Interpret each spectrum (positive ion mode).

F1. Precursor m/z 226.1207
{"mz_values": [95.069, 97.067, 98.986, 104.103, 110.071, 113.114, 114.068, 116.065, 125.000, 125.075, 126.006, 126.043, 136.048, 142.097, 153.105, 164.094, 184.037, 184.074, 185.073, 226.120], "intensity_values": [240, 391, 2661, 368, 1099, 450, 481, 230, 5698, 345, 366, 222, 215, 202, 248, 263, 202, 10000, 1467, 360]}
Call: Composition C8H21NO4P+; not identified further. (p = 0.93). Retention time: 19 s.
Peak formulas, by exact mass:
m/z 125.000 C2H6O4P+
m/z 226.120 precursor

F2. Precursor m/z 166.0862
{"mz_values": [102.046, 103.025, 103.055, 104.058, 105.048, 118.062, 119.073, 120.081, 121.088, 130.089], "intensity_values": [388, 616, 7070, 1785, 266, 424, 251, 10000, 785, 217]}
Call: [M+H]+ of C9H11NO2: Phenylalanine, NC(Cc1ccccc1)C(=O)O. Likely class: Carboxylic acids and derivatives. (p = 0.92). Retention time: 25 s.
Possible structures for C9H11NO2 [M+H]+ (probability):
Phenylalanine, NC(Cc1ccccc1)C(=O)O: 92%
not listed: 8%
Peak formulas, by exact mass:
m/z 103.055 C8H7+ loss of CH5NO2
m/z 120.081 C8H10N+ phenylalanine immonium

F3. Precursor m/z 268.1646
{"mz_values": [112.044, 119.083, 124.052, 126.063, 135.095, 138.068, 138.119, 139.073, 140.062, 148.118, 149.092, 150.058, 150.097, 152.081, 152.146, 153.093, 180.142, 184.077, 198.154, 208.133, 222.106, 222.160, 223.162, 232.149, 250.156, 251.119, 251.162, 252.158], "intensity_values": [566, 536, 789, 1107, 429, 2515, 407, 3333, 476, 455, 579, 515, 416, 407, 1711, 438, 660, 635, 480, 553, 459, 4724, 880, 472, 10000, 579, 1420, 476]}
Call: C13H22N3O3+; most likely C13H21N3O3 as [M+H]+. No structure assigned. Likely class: Carboxylic acids and derivatives. (p = 0.90). Retention time: 196 s.
Peak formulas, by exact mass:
m/z 149.092 C5H13N2O3+
m/z 152.081 C7H10N3O+
m/z 208.133 C12H18NO2+ loss of CH4N2O
m/z 222.160 C12H20N3O+ loss of CH2O2
m/z 250.156 C13H20N3O2+ loss of H2O

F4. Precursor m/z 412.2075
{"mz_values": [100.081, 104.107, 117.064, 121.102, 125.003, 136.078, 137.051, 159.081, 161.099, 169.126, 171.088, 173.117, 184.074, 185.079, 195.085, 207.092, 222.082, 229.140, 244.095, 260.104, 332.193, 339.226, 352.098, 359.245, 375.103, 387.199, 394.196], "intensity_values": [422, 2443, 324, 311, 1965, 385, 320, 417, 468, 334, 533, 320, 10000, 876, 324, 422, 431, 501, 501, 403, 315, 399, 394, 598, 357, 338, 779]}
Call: Composition C17H35NO8P+; not identified further. (p = 0.97). Retention time: 231 s.
Peak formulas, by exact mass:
m/z 104.107 C5H14NO+
m/z 159.081 C11H11O+
m/z 244.095 C7H19NO6P+
m/z 394.196 C17H33NO7P+ loss of H2O

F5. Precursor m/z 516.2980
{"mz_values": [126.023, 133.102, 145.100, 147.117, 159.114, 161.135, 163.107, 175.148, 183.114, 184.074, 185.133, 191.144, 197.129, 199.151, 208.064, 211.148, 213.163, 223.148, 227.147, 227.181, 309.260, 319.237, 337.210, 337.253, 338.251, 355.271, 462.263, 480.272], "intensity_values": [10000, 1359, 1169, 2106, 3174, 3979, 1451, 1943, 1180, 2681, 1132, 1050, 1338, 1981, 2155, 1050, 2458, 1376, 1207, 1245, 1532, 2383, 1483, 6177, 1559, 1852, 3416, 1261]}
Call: C26H46NO7S+; most likely C26H45NO7S as [M+H]+. No structure assigned. Likely class: Steroids and steroid derivatives. (p = 0.93). Retention time: 238 s.
Possible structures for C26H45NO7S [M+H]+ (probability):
taurohyocholic acid, CC(CCC(=O)NCCS(=O)(=O)O)C1CCC2C3C(O)C(O)C4CC(O)CCC4(C)C3CCC12C: 30%
CC(CCC(=O)NCCS(=O)(=O)O)C1CCC2C3(O)CCC4CC(O)CCC4(C)C3CC(O)C12C: 5%
CC(CCC(=O)NCCS(=O)(=O)O)C1CCC2C3CC(O)C4CC(O)CCC4(C)C3CC(O)C12C: 3%
not listed: 62%
Peak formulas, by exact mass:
m/z 126.023 C2H8NO3S+
m/z 133.102 C10H13+
m/z 145.100 C11H13+
m/z 147.117 C11H15+
m/z 161.135 C9H21S+
m/z 175.148 C13H19+
m/z 185.133 C14H17+
m/z 191.144 C13H19O+
m/z 199.151 C12H23S+
m/z 208.064 C7H14NO4S+
m/z 211.148 C16H19+
m/z 213.163 C16H21+
m/z 223.148 C17H19+
m/z 227.147 C13H23OS+
m/z 309.260 C20H37S+

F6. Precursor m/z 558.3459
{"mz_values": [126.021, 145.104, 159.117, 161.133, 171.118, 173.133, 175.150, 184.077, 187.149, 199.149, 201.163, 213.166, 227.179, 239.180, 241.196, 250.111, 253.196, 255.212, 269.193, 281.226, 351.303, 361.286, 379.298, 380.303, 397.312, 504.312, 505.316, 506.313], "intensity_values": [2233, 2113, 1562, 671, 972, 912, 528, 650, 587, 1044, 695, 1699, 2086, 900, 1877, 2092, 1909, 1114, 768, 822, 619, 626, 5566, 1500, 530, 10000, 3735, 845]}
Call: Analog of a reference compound (CC(CCC(=O)NCCS(=O)(=O)O)C1C(O)CC2C3C(O)CC4CC(O)CCC4(C)C3CCC21C); mass difference +42.0470, +C3H6. That gives C29H51NO7S ([M+H]+). The link is tentative. Retention time: 258 s.
Peak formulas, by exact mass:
m/z 126.021 C2H8NO3S+
m/z 145.104 C8H17S+
m/z 159.117 C12H15+
m/z 161.133 C12H17+
m/z 171.118 C13H15+
m/z 173.133 C13H17+
m/z 175.150 C10H23S+
m/z 187.149 C14H19+
m/z 199.149 C15H19+
m/z 201.163 C15H21+
m/z 213.166 C13H25S+
m/z 227.179 C17H23+
m/z 239.180 C18H23+
m/z 250.111 C10H20NO4S+
m/z 269.193 C16H29OS+
m/z 281.226 C21H29+
m/z 361.286 C27H37+
m/z 379.298 C27H39O+
m/z 504.312 C29H46NO4S+ loss of 3 H2O

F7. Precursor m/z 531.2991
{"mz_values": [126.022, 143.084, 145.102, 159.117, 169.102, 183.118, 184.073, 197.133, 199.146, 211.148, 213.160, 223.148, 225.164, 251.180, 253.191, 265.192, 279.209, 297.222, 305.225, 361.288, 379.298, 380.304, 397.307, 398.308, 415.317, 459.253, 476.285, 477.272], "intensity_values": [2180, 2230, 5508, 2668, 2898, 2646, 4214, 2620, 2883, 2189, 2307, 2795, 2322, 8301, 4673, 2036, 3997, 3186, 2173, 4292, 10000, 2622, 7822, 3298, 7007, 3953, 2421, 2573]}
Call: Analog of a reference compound (CC(CCCC(C)(O)COS(=O)(=O)O)C1CCC2C3C(O)CC4CC(O)CCC4(C)C3CC(O)C12C); mass difference -2.0157, -H2. That gives C27H46O8S ([M+H]+). The scaffold is a hypothesis. Retention time: 270 s.
Peak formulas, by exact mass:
m/z 143.084 C11H11+
m/z 145.102 C11H13+
m/z 159.117 C12H15+
m/z 169.102 C13H13+
m/z 183.118 C11H19S+
m/z 197.133 C15H17+
m/z 199.146 C15H19+
m/z 211.148 C16H19+
m/z 225.164 C17H21+
m/z 279.209 C21H27+
m/z 361.288 C24H41S+
m/z 459.253 C27H39O4S+ loss of H8O4

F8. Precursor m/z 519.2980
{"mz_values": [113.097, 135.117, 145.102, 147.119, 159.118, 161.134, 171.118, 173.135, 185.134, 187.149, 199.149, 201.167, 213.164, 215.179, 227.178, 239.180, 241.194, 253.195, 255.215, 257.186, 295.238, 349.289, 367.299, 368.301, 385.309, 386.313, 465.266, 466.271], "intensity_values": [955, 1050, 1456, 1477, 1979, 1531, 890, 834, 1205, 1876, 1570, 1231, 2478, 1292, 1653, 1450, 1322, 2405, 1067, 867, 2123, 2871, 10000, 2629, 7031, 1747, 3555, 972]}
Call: C26H47O8S+; most likely C26H46O8S as [M+H]+. No structure assigned. (p = 0.98). Retention time: 273 s.
Possible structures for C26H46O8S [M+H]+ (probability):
CC(CCC(CCO)OS(=O)(=O)O)C1CCC2C3C(O)CC4CC(O)CCC4(C)C3CC(O)C12C: 10%
CC(CCC(O)CCOS(=O)(=O)O)C1CCC2C3C(O)CC4CC(O)CCC4(C)C3CC(O)C12C (in silico): 8%
CC(CCC(O)C(C)OS(=O)(=O)O)C1CCC2C3C(O)CC4CC(O)CCC4(C)C3CC(O)C12C (in silico): 4%
not listed: 78%
Peak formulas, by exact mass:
m/z 113.097 C7H13O+
m/z 135.117 C10H15+
m/z 145.102 C11H13+
m/z 147.119 C8H19S+
m/z 159.118 C12H15+
m/z 171.118 C10H19S+
m/z 173.135 C10H21S+
m/z 187.149 C14H19+
m/z 199.149 C15H19+
m/z 201.167 C12H25S+
m/z 213.164 C16H21+
m/z 215.179 C16H23+
m/z 227.178 C17H23+
m/z 241.194 C18H25+
m/z 253.195 C19H25+
m/z 255.215 C16H31S+
m/z 349.289 C23H41S+
m/z 367.299 C23H43OS+
m/z 385.309 C23H45O2S+
m/z 465.266 C26H41O5S+ loss of 3 H2O

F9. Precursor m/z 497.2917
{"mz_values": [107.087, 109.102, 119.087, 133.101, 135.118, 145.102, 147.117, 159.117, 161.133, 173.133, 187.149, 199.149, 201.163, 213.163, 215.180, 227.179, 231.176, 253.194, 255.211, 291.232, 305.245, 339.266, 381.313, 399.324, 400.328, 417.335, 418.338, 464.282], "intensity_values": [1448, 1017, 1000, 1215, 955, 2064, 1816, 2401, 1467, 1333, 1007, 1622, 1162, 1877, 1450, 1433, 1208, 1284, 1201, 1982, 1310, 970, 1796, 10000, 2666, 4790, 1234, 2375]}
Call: Composition C27H45O6S+; not identified further. Likely class: Steroids and steroid derivatives. (p = 1.00). Retention time: 277 s.
Peak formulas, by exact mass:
m/z 107.087 C8H11+
m/z 109.102 C8H13+
m/z 133.101 C10H13+
m/z 135.118 C10H15+
m/z 145.102 C11H13+
m/z 147.117 C11H15+
m/z 159.117 C12H15+
m/z 161.133 C12H17+
m/z 173.133 C13H17+
m/z 187.149 C14H19+
m/z 201.163 C15H21+
m/z 213.163 C16H21+
m/z 215.180 C16H23+
m/z 227.179 C17H23+
m/z 253.194 C19H25+
m/z 255.211 C19H27+
m/z 305.245 C20H33O2+
m/z 339.266 C24H35O+
m/z 399.324 C27H43O2+ loss of H2O4S
m/z 417.335 C27H45O3+ loss of SO3

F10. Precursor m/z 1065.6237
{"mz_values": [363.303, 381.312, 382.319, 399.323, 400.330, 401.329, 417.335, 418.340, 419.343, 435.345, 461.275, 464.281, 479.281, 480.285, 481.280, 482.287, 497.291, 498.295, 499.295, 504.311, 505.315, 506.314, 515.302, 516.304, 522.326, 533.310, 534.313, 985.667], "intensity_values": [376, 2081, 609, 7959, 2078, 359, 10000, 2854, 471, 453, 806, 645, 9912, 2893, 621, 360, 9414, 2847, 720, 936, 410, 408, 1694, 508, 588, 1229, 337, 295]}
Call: Composition C54H97O16S2+; not identified further. Likely class: Steroids and steroid derivatives. (p = 1.00). Retention time: 277 s.
Possible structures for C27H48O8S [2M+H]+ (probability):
5b-Cyprinol sulfate, CC(CCCC(CO)COS(=O)(=O)O)C1CCC2C3C(O)CC4CC(O)CCC4(C)C3CC(O)C12C: 24%
CC(CCCC(CO)COS(=O)(=O)O)C1CCC2C3C(O)CC4CC(O)CCC4(C)C3C(O)CC12C: 7%
CC(CCCC(C)(O)COS(=O)(=O)O)C1CCC2C3C(O)CC4CC(O)CCC4(C)C3CC(O)C12C: 3%
not listed: 66%
Peak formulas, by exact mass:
m/z 381.312 C27H41O+
m/z 399.323 C27H43O2+
m/z 435.345 C27H47O4+

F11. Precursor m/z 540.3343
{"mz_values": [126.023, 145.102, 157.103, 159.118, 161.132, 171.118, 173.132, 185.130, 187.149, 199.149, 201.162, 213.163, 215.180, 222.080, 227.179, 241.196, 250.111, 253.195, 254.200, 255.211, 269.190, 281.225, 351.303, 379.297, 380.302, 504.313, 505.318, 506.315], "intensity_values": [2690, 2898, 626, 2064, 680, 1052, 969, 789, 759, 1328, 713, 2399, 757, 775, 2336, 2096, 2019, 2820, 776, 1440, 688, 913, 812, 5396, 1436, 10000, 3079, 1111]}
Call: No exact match. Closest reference: (((3a,7a,14a)-3,7,14-trihydroxy-24-oxocholan-24-yl)amino)ethanesulfonic acid, CC(CCC(=O)NCCS(=O)(=O)O)C1CCC2(O)C3C(O)CC4CC(O)CCC4(C)C3CCC12C ([M+H-H2O]+ 498.2884), shifted by +42.0470 (+C3H6). Ion formula C29H50NO6S+. The formula is firmer than the structure. Retention time: 278 s.
Peak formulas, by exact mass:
m/z 126.023 C2H8NO3S+
m/z 145.102 C11H13+
m/z 159.118 C12H15+
m/z 161.132 C12H17+
m/z 171.118 C13H15+
m/z 173.132 C13H17+
m/z 185.130 C14H17+
m/z 187.149 C14H19+
m/z 199.149 C15H19+
m/z 201.162 C15H21+
m/z 213.163 C16H21+
m/z 215.180 C16H23+
m/z 227.179 C17H23+
m/z 250.111 C10H20NO4S+
m/z 253.195 C19H25+
m/z 269.190 C19H25O+
m/z 281.225 C21H29+
m/z 351.303 C26H39+
m/z 379.297 C27H39O+
m/z 504.313 C29H46NO4S+ loss of 2 H2O

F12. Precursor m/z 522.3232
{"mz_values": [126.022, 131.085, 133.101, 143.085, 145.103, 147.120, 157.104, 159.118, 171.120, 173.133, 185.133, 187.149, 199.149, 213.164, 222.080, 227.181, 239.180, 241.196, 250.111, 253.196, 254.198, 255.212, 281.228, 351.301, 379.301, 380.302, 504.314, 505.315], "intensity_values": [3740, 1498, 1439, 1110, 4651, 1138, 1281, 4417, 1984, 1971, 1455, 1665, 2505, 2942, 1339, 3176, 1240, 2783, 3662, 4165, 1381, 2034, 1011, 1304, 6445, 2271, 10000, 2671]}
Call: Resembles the [M+H-2H2O]+ spectrum of Anhydroscymnol (CC(CCC1OCC1CO)C1CCC2C3C(O)CC4CC(O)CCC4(C)C3CC(O)C12C, m/z 415.3207); the precursor differs by +C2H5NO2S. Ion formula C29H48NO5S+. The scaffold is a hypothesis. Retention time: 279 s.
Peak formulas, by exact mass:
m/z 131.085 C10H11+
m/z 133.101 C10H13+
m/z 143.085 C11H11+
m/z 145.103 C8H17S+
m/z 147.120 C8H19S+
m/z 157.104 C9H17S+
m/z 159.118 C12H15+
m/z 171.120 C10H19S+
m/z 173.133 C13H17+
m/z 185.133 C14H17+
m/z 187.149 C14H19+
m/z 199.149 C15H19+
m/z 213.164 C16H21+
m/z 239.180 C18H23+
m/z 504.314 C29H46NO4S+ loss of H2O

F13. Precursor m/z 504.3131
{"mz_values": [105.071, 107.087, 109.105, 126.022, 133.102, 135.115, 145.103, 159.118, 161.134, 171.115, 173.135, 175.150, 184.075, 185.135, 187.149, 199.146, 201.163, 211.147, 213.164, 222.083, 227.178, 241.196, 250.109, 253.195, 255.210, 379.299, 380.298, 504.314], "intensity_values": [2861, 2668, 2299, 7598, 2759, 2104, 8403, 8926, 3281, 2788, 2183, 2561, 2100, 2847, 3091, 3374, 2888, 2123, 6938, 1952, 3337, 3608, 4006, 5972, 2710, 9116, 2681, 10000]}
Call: Formula only (level 4): ion C29H46NO4S+; adduct uncertain. May be an in-source fragment of F11. Retention time: 282 s.
Peak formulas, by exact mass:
m/z 126.022 C2H8NO3S+
m/z 133.102 C10H13+
m/z 135.115 C10H15+
m/z 145.103 C8H17S+
m/z 159.118 C12H15+
m/z 161.134 C9H21S+
m/z 171.115 C13H15+
m/z 173.135 C10H21S+
m/z 175.150 C10H23S+
m/z 185.135 C11H21S+
m/z 187.149 C14H19+
m/z 199.146 C15H19+
m/z 201.163 C15H21+
m/z 211.147 C16H19+
m/z 213.164 C16H21+
m/z 227.178 C17H23+
m/z 241.196 C18H25+
m/z 253.195 C19H25+
m/z 255.210 C19H27+
m/z 380.298 C23H42NOS+
m/z 504.314 precursor

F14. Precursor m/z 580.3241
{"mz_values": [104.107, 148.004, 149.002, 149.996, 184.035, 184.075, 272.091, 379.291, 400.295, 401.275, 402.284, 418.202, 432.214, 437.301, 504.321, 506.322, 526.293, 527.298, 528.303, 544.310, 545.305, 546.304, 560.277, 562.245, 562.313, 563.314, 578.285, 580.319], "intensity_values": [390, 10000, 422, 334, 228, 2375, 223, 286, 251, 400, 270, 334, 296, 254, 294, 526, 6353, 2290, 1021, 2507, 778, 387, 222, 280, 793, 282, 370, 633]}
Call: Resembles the [M+Na]+ spectrum of (((3a,7a,14a)-3,7,14-trihydroxy-24-oxocholan-24-yl)amino)ethanesulfonic acid (CC(CCC(=O)NCCS(=O)(=O)O)C1CCC2(O)C3C(O)CC4CC(O)CCC4(C)C3CCC12C, m/z 538.2809); the precursor differs by +C3H6. Likely C29H51NO7S, observed as [M+Na]+. Treat the relationship as a lead only. Retention time: 299 s.
Peak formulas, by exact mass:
m/z 149.002 C6H6NaOS+
m/z 562.313 C29H49NNaO6S+ loss of H2O

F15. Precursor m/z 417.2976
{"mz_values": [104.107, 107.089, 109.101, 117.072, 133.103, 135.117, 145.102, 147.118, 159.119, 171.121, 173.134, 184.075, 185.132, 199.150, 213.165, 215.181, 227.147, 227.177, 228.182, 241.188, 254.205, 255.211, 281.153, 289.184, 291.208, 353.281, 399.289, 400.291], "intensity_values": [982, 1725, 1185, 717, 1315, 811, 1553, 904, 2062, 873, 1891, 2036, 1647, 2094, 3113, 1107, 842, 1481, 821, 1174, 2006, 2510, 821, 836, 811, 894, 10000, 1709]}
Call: Tentative composition C26H41O4+. (p = 0.66). Retention time: 300 s.
Peak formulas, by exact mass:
m/z 109.101 C8H13+
m/z 135.117 C10H15+
m/z 145.102 C11H13+
m/z 173.134 C13H17+
m/z 185.132 C14H17+
m/z 199.150 C15H19+
m/z 213.165 C16H21+
m/z 215.181 C16H23+
m/z 255.211 C19H27+
m/z 353.281 C25H37O+ loss of CH2O2 + H2O
m/z 399.289 C26H39O3+ loss of H2O

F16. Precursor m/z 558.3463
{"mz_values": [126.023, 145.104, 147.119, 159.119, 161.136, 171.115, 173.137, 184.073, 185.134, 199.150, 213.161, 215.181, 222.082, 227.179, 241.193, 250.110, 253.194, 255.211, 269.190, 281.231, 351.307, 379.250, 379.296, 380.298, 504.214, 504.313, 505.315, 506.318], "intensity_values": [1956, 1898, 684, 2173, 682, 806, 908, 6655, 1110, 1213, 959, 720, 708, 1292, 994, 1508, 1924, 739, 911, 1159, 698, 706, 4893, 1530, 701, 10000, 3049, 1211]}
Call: C29H52NO7S+ fits the precursor and fragments; [M+H]+ of C29H51NO7S. Structure not assigned. Retention time: 309 s.
Peak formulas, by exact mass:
m/z 126.023 C2H8NO3S+
m/z 145.104 C8H17S+
m/z 147.119 C8H19S+
m/z 159.119 C9H19S+
m/z 161.136 C9H21S+
m/z 171.115 C13H15+
m/z 173.137 C10H21S+
m/z 185.134 C11H21S+
m/z 199.150 C12H23S+
m/z 227.179 C17H23+
m/z 241.193 C18H25+
m/z 250.110 C10H20NO4S+
m/z 253.194 C19H25+
m/z 269.190 C19H25O+
m/z 281.231 C18H33S+
m/z 379.296 C27H39O+
m/z 504.313 C29H46NO4S+ loss of 3 H2O

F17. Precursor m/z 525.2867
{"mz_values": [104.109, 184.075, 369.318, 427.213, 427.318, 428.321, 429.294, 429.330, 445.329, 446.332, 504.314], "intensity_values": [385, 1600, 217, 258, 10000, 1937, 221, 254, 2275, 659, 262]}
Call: C26H46NaO7S+; most likely C26H46O7S as [M+Na]+. No structure assigned. Likely class: Steroids and steroid derivatives. (p = 0.94). Retention time: 310 s.
Peak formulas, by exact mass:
m/z 427.318 C26H44NaO3+ loss of H2O4S
m/z 445.329 C26H46NaO4+ loss of SO3

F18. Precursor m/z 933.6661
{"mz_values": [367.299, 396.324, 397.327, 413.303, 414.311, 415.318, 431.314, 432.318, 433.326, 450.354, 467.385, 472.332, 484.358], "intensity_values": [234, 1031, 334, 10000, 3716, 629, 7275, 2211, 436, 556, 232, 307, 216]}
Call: Composition C54H93O12+; not identified further. Likely class: Steroids and steroid derivatives. (p = 0.99). Retention time: 312 s.
Possible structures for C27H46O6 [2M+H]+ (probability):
CC(CCC(O)C(C)C(=O)O)C1CCC2C3C(O)CC4CC(O)CCC4(C)C3CC(O)C12C: 30%
CC(CCCC(C)(O)C(=O)O)C1CCC2C3C(O)CC4CC(O)CCC4(C)C3CC(O)C12C: 8%
CC(CCCC(CO)C(=O)O)C1CCC2C3C(O)CC4CC(O)CCC4(C)C3CC(O)C12C: 6%
CC(CCCC(C)C1C(O)CC2C3C(O)CC4CC(O)CCC4(C)C3CC(O)C21C)C(=O)O: 4%
not listed: 52%
Peak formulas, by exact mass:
m/z 413.303 C27H41O3+
m/z 415.318 C27H43O3+
m/z 431.314 C27H43O4+
m/z 433.326 C27H45O4+

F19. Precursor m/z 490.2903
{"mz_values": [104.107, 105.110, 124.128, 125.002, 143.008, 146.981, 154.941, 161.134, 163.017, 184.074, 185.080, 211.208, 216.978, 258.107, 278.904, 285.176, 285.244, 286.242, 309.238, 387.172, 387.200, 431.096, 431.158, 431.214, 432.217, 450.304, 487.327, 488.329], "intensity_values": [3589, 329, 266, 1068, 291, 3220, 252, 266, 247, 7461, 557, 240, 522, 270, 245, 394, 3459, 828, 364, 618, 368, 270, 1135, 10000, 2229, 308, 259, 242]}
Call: [M+Na]+ of C22H46NO7P. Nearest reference: LPC 14:0; the fit is partial. Branching and the place of the chain on the backbone are not determined. Class: lysophosphatidylcholine. Retention time: 324 s.
Peak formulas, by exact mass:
m/z 104.107 C5H14NO+
m/z 146.981 C2H5NaO4P+
m/z 431.214 C19H37NaO7P+ loss of C3H9N

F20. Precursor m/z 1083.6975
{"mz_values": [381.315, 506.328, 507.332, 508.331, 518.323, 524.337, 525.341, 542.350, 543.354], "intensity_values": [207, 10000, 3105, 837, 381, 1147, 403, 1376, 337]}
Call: Composition C58H103N2O12S2+; not identified further. (p = 0.94). Retention time: 329 s.
Possible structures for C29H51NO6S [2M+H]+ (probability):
3alpha,7alpha-dihydroxy-5beta-cholestan-26-oyl taurine, CC(CCCC(C)C1CCC2C3C(O)CC4CC(O)CCC4(C)C3CCC12C)C(=O)NCCS(=O)(=O)O: 30%
not listed: 70%

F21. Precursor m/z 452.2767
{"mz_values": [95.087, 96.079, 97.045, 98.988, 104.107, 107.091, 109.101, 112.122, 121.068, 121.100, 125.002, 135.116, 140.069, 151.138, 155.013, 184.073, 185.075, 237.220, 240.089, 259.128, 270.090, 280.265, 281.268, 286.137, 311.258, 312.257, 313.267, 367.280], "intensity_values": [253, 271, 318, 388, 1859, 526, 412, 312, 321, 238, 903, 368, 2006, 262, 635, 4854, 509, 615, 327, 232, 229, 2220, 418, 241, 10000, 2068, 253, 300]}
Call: Composition C21H43NO7P+; not identified further. Likely class: Glycerophospholipids. (p = 0.99). Retention time: 332 s.
Peak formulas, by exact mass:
m/z 104.107 C5H14NO+
m/z 109.101 C8H13+
m/z 237.220 C16H29O+
m/z 280.265 C18H34NO+
m/z 311.258 C19H35O3+

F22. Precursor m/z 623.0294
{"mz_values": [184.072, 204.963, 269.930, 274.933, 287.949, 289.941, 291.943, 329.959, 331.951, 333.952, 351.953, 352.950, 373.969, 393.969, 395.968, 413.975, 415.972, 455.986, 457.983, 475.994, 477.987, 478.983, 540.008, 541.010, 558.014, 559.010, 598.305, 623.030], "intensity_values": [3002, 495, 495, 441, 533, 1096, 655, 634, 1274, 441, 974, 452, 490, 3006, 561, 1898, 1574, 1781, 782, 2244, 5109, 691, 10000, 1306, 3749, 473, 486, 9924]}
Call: Not annotated. Retention time: 337 s.

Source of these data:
Source given for the study: animalia
Instrument: maXis
Preparation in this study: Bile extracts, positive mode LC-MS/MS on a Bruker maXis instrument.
Method: positive mode LC-MS/MS, maXis
Material: bile
Dataset: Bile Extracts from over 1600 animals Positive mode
Keywords: Bile Acids, Animals, Bile Salts
Repository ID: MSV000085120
